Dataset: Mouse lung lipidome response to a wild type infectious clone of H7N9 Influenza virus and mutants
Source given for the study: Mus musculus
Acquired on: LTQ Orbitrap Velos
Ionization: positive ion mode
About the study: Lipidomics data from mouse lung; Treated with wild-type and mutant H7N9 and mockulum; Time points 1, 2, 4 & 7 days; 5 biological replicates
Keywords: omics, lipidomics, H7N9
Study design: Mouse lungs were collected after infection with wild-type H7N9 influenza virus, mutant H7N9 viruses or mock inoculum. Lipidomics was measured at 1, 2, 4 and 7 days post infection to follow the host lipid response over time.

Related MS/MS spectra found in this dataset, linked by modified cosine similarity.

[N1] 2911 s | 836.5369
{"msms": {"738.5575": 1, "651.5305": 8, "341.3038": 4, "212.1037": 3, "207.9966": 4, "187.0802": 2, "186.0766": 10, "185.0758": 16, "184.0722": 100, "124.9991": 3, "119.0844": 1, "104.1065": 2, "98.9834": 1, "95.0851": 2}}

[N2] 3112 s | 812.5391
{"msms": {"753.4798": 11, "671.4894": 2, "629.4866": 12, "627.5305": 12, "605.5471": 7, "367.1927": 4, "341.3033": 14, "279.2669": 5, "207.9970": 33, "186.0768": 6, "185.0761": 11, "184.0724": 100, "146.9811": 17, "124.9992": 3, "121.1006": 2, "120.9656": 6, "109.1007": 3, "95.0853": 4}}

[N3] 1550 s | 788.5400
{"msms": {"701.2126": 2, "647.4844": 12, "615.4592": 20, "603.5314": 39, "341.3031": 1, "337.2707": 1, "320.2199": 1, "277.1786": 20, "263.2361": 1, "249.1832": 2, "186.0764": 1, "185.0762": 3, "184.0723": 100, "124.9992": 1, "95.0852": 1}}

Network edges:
N1 - N2: 23.9977 (+C2)
N1 - N3: 47.9969 (+C4)

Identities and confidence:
N1: C46H79NO10P+; most likely C46H78NO10P as [M+H]+. No structure assigned. Likely class: Glycerophospholipids. (p = 0.97)
N2: Main product ions: 629.4866 C36H70O6P+, 627.5305 C41H71O4+, 605.5471 C39H73O4+, 341.3033 C21H41O3+, 279.2669 C19H35O+, 184.0724 C5H15NO4P+. Lipid PS 38:4 (C44H78NO10P, [M+H]+); chains and positions are not fixed. (p = 0.94)
N3: PS 36:2, C42H78NO10P, [M+H]+; phosphatidylserine by its class-specific fragments.
